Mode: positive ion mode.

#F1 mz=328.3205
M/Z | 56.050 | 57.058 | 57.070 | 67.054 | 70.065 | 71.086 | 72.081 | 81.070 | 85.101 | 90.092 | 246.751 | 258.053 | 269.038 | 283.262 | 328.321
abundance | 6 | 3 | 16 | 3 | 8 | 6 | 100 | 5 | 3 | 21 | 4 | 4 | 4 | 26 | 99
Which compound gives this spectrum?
Ion C20H42NO2+, likely [M+H]+ of C20H41NO2; structure open. Class: Fatty Acyls. Observed at 1725 s. CE 53.
Chance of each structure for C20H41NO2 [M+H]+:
- 0.16 2-(dimethylamino)ethyl hexadecanoate, CCCCCCCCCCCCCCCC(=O)OCCN(C)C
- 0.09 1-(dimethylamino)ethyl hexadecanoate, CCCCCCCCCCCCCCCC(=O)OC(C)N(C)C
- 0.75 not listed
Peaks:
- 56.050 C3H6N+
- 57.070 C4H9+
- 70.065 C4H8N+
- 71.086 C5H11+
- 72.081 C4H10N+
- 81.070 C6H9+
- 90.092 C4H12NO+
- 328.321 precursor

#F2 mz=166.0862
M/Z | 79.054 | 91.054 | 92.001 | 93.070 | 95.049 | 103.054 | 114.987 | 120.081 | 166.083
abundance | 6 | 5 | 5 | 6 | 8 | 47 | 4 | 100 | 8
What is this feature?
[M+H]+, C9H11NO2, NC(Cc1ccccc1)C(=O)O, Phenylalanine [level 2]. Observed at 1728 s. CE 53.
Peaks:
- 79.054 C6H7+ (*c1ccccc1)
- 91.054 C7H7+ benzyl/tropylium
- 93.070 C7H9+ (*Cc1ccccc1)
- 95.049 C6H7O+ loss of C3H5NO
- 103.054 C8H7+ loss of CH5NO2
- 120.081 C8H10N+ phenylalanine immonium

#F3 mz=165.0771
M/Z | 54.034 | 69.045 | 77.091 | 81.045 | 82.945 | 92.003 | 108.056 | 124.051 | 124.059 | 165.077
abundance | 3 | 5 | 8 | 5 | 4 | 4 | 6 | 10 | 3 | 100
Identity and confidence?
Ion formula C7H9N4O+; adduct and structure open. Class: Imidazopyrimidines. Observed at 1728 s. CE 53.
Peaks:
- 54.034 C3H4N+ loss of C4H5N3O
- 69.045 C3H5N2+ loss of C4H4N2O
- 81.045 C4H5N2+ loss of C3H4N2O
- 108.056 C5H6N3+ loss of C2H3NO
- 124.051 C5H6N3O+ loss of C2H3N
- 165.077 precursor

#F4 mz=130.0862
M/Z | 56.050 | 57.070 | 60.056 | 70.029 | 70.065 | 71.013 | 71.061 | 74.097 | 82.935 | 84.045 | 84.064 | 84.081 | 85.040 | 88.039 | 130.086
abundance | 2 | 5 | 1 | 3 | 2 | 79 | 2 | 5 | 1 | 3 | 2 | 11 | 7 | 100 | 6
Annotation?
Ion C6H12NO2+, likely [M+H]+ of C6H11NO2; structure open. Observed at 1731 s. CE 53.
Chance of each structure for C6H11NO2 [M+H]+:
- 0.09 CC(C)NC(=O)C=CO (in silico)
- 0.03 3-propoxyprop-2-enamide, CCCOC=CC(N)=O
- 0.03 3-hydroxy-N-propylprop-2-enamide, CCCNC(=O)C=CO
- 0.85 not listed
Peaks:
- 57.070 C4H9+ loss of C2H3NO2
- 71.013 C3H3O2+ loss of C3H9N
- 74.097 C4H12N+ loss of C2O2
- 84.081 C5H10N+ loss of CH2O2
- 88.039 C3H6NO2+ loss of C3H6
- 130.086 precursor

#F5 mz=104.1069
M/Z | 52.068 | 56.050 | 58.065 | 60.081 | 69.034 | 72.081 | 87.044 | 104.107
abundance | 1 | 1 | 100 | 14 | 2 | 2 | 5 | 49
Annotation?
Ion formula C5H14NO+; adduct and structure open. Class: Organonitrogen compounds. Observed at 1735 s. CE 53.
Peaks:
- 58.065 C3H8N+ loss of C2H6O
- 60.081 C3H10N+ loss of C2H4O
- 104.107 precursor

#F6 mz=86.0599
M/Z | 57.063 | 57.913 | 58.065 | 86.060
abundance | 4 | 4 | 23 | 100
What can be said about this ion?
Ion formula C4H8NO+; adduct and structure open. Observed at 1735 s. CE 53.
Chance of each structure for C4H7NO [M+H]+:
- 0.12 1,3-dimethylaziridin-2-one, CC1C(=O)N1C
- 0.04 3-ethylaziridin-2-one, CCC1NC1=O
- 0.84 not listed
Peaks:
- 58.065 C3H8N+ loss of CO
- 86.060 precursor

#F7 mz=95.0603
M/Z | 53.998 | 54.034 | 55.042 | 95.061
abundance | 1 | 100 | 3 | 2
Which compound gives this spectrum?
Ion formula C5H7N2+; adduct and structure open. Possibly formed in the source. Observed at 1738 s. CE 53.
Peaks:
- 54.034 C3H4N+ loss of C2H3N
- 95.061 precursor

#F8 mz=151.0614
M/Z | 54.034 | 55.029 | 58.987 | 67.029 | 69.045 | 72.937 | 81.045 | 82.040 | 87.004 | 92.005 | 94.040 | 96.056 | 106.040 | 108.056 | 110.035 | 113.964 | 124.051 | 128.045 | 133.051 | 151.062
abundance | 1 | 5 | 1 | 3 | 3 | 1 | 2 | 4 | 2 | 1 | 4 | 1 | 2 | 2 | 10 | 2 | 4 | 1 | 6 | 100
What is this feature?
Ion formula C6H7N4O+; adduct and structure open. Class: Imidazopyrimidines. Observed at 1738 s. CE 53.
Peaks:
- 54.034 C3H4N+ loss of C3H3N3O
- 55.029 C2H3N2+ loss of C4H4N2O
- 67.029 C3H3N2+ loss of C3H4N2O
- 69.045 C3H5N2+ loss of C3H2N2O
- 81.045 C4H5N2+ loss of C2H2N2O
- 82.040 C3H4N3+ loss of C3H3NO
- 94.040 C4H4N3+ loss of C2H3NO
- 96.056 C4H6N3+ loss of C2HNO
- 106.040 C5H4N3+ loss of CH3NO
- 108.056 C5H6N3+ loss of HNCO
- 110.035 C4H4N3O+ loss of C2H3N
- 124.051 C5H6N3O+ loss of HCN
- 133.051 C6H5N4+ loss of H2O
- 151.062 precursor

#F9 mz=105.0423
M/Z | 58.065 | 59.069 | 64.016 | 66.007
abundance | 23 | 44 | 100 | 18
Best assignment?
Ion formula C4H6N2Na+; adduct and structure open. Another ion of the same compound would help confirm this. Observed at 1738 s. CE 53.
Peaks:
- 64.016 C2H3NNa+ loss of C2H3N

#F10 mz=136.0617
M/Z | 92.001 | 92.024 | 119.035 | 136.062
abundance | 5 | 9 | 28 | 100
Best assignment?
Ion formula C5H6N5+; adduct and structure open. Observed at 1738 s. CE 53.
Peaks:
- 92.024 C4H2N3+ loss of CH4N2
- 119.035 C5H3N4+ loss of NH3
- 136.062 precursor

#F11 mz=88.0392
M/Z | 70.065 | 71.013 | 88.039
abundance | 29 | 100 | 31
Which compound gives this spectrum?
Ion formula C3H6NO2+; adduct and structure open. Observed at 1738 s. CE 53.
Peaks:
- 71.013 C3H3O2+ loss of NH3
- 88.039 precursor

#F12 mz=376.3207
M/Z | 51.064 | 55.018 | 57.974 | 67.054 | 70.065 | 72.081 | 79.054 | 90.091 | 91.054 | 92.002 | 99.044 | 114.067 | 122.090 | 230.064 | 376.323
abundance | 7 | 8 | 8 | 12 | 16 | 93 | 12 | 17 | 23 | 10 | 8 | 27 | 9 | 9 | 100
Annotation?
Ion C24H42NO2+, likely [M+H]+ of C24H41NO2; structure open. Class: Fatty Acyls. Observed at 1738 s. CE 53.
Chance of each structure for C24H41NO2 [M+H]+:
- 0.46 CCCCCC=CCC=CCC=CCC=CCCCC(=O)OCCN(C)C
- 0.09 CCCCCCC#CC1CCCC1CC=CCCCC(=O)OCCN(C)C
- 0.08 N-(4-hydroxybutyl)icosa-5,8,11,14-tetraenamide, CCCCCC=CCC=CCC=CCC=CCCCC(=O)NCCCCO
- 0.37 not listed
Peaks:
- 55.018 C3H3O+
- 67.054 C5H7+
- 70.065 C4H8N+
- 72.081 C4H10N+
- 79.054 C6H7+
- 90.091 C4H12NO+
- 91.054 C7H7+
- 99.044 C5H7O2+
- 376.323 precursor

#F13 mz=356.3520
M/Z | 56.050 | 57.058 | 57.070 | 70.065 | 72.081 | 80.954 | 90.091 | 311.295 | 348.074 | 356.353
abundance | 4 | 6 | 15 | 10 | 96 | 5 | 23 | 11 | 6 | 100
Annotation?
Ion C22H46NO2+, likely [M+H]+ of C22H45NO2; structure open. Class: Fatty Acyls. Observed at 1741 s. CE 53.
Chance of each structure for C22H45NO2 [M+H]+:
- 0.28 2-(dimethylamino)ethyl octadecanoate, CCCCCCCCCCCCCCCCCC(=O)OCCN(C)C
- 0.04 1-(dimethylamino)ethyl octadecanoate, CCCCCCCCCCCCCCCCCC(=O)OC(C)N(C)C
- 0.68 not listed
Peaks:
- 56.050 C3H6N+
- 57.070 C4H9+
- 70.065 C4H8N+
- 72.081 C4H10N+
- 90.091 C4H12NO+
- 311.295 C20H39O2+ loss of C2H7N
- 356.353 precursor

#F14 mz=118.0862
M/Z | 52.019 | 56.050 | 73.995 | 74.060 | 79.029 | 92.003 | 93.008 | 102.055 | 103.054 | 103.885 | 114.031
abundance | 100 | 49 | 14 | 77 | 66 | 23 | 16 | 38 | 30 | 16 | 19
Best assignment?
Ion formula C5H12NO2+; adduct and structure open. Observed at 1741 s. CE 53.
Peaks:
- 52.019 C3H2N+ loss of C2H10O2
- 56.050 C3H6N+ loss of C2H6O2
- 74.060 C3H8NO+ loss of C2H4O
- 102.055 C4H8NO2+ loss of CH4

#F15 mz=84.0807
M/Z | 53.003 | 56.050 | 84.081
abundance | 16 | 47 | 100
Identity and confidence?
Ion formula C5H10N+; adduct and structure open. Possibly formed in the source. Observed at 1744 s. CE 53.
Peaks:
- 56.050 C3H6N+ loss of C2H4
- 84.081 precursor

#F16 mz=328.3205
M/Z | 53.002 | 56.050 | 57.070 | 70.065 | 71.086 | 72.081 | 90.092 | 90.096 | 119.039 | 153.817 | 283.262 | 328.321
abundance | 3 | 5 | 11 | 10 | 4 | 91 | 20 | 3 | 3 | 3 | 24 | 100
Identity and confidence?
Ion C20H42NO2+, likely [M+H]+ of C20H41NO2; structure open. Class: Fatty Acyls. Observed at 1748 s. CE 53.
Chance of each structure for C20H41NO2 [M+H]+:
- 0.16 2-(dimethylamino)ethyl hexadecanoate, CCCCCCCCCCCCCCCC(=O)OCCN(C)C
- 0.09 1-(dimethylamino)ethyl hexadecanoate, CCCCCCCCCCCCCCCC(=O)OC(C)N(C)C
- 0.75 not listed
Peaks:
- 56.050 C3H6N+
- 57.070 C4H9+
- 70.065 C4H8N+
- 71.086 C5H11+
- 72.081 C4H10N+
- 90.092 C4H12NO+
- 328.321 precursor

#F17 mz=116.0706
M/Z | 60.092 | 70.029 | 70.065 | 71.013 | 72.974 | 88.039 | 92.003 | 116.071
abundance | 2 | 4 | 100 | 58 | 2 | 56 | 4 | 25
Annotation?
Ion C5H10NO2+, likely [M+H]+ of C5H9NO2; structure open. Observed at 1750 s. CE 53.
Peaks:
- 70.065 C4H8N+ loss of CH2O2
- 71.013 C3H3O2+ loss of C2H7N
- 88.039 C3H6NO2+ loss of C2H4
- 116.071 precursor

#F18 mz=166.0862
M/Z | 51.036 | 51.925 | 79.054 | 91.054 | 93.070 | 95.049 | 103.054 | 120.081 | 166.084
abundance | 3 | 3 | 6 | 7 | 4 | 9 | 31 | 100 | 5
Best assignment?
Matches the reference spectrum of Phenylalanine. Formula C9H11NO2, ion [M+H]+, structure NC(Cc1ccccc1)C(=O)O. Observed at 1750 s. CE 53.
Peaks:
- 79.054 C6H7+ (*c1ccccc1)
- 91.054 C7H7+ benzyl/tropylium
- 93.070 C7H9+ (*Cc1ccccc1)
- 95.049 C6H7O+ loss of C3H5NO
- 103.054 C8H7+ loss of CH5NO2
- 120.081 C8H10N+ phenylalanine immonium

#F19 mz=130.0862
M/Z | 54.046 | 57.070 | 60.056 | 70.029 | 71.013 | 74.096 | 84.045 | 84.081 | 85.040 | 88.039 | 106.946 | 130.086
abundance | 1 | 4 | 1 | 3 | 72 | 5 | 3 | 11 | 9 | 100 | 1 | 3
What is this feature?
Ion C6H12NO2+, likely [M+H]+ of C6H11NO2; structure open. Observed at 1754 s. CE 53.
Chance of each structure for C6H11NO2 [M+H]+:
- 0.09 CC(C)NC(=O)C=CO (in silico)
- 0.03 3-propoxyprop-2-enamide, CCCOC=CC(N)=O
- 0.03 3-hydroxy-N-propylprop-2-enamide, CCCNC(=O)C=CO
- 0.85 not listed
Peaks:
- 71.013 C3H3O2+ loss of C3H9N
- 74.096 C4H12N+ loss of C2O2
- 84.081 C5H10N+ loss of CH2O2
- 88.039 C3H6NO2+ loss of C3H6
- 130.086 precursor

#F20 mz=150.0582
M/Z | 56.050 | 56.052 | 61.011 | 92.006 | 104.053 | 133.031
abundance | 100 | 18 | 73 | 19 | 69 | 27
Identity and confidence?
Unassigned. Observed at 1754 s. CE 53.

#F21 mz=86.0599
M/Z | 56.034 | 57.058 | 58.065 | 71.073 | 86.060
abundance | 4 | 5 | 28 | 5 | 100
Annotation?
Ion formula C4H8NO+; adduct and structure open. Observed at 1757 s. CE 53.
Chance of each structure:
- 0.20 1,3-dimethylaziridin-2-one, CC1C(=O)N1C as [M+H]+
- 0.05 3-ethylaziridin-2-one, CCC1NC1=O as [M+H]+
- 0.05 1,1-dimethylaziridin-1-ium-2-one, C[N+]1(C)CC1=O as [M]+
- 0.04 2-methyliminopropanal, CN=C(C)C=O as [M+H]+
- 0.66 not listed
Peaks:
- 58.065 C3H8N+ loss of CO
- 86.060 precursor

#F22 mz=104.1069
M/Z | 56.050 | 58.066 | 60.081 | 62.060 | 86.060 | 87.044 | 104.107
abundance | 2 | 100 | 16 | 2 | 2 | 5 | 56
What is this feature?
Ion formula C5H14NO+; adduct and structure open. Class: Organonitrogen compounds. Observed at 1757 s. CE 53.
Peaks:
- 58.066 C3H8N+ loss of C2H6O
- 60.081 C3H10N+ loss of C2H4O
- 104.107 precursor

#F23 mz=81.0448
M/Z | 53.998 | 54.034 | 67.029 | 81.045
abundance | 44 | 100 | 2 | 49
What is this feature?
Ion C4H5N2+, likely [M+H]+ of C4H4N2; structure open. Observed at 1760 s. CE 53.
Chance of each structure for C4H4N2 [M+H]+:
- 0.30 Pyrimidine, c1cncnc1
- 0.17 Pyrazine, c1cnccn1
- 0.09 Succinonitrile, N#CCCC#N
- 0.08 Pyridazine, c1ccnnc1
- 0.06 cyclobut-3-ene-1,2-diimine, N=c1ccc1=N
- 0.30 not listed
Peaks:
- 54.034 C3H4N+ loss of HCN
- 81.045 precursor

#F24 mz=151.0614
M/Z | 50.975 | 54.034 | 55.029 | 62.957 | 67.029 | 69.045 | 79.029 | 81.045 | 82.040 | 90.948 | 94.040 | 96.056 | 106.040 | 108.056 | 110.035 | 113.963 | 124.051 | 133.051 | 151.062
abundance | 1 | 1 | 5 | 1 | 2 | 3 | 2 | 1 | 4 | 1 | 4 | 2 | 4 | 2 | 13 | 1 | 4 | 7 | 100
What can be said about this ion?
Level 3: related to the [M+H]+ ion of Hypoxanthine, O=c1[nH]cnc2[nH]cnc12, with +CH2 (+14.0157 Da). Likely C6H6N4O, observed as [M+H]+. The link is tentative. Observed at 1760 s. CE 53.
Peaks:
- 54.034 C3H4N+ loss of C3H3N3O
- 55.029 C2H3N2+ loss of C4H4N2O
- 67.029 C3H3N2+ loss of C3H4N2O
- 69.045 C3H5N2+ loss of C3H2N2O
- 79.029 C4H3N2+ loss of C2H4N2O
- 81.045 C4H5N2+ loss of C2H2N2O
- 82.040 C3H4N3+ loss of C3H3NO
- 94.040 C4H4N3+ loss of C2H3NO
- 96.056 C4H6N3+ loss of C2HNO
- 106.040 C5H4N3+ loss of CH3NO
- 108.056 C5H6N3+ loss of HNCO
- 110.035 C4H4N3O+ loss of C2H3N
- 124.051 C5H6N3O+ loss of HCN
- 133.051 C6H5N4+ loss of H2O
- 151.062 precursor

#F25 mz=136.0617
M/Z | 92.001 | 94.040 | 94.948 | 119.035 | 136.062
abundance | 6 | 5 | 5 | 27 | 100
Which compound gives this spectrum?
Ion formula C5H6N5+; adduct and structure open. Class: Imidazopyrimidines. Observed at 1760 s. CE 53.
Peaks:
- 94.040 C4H4N3+ loss of CH2N2
- 119.035 C5H3N4+ loss of NH3
- 136.062 precursor

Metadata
Organism: Mus musculus
Acquired on: Thermo Q Exactive Orbitrap
Time: 4 h after injection
Treatment: vehicle (saline)
Material: duodenum intestinal content
Sample: treatment group: Vehicle; sample source: Intestinal content; chromatography: HILIC; Merck SeQuant ZIC-HILIC (150 x 2.1 mm, 5 µm)
Data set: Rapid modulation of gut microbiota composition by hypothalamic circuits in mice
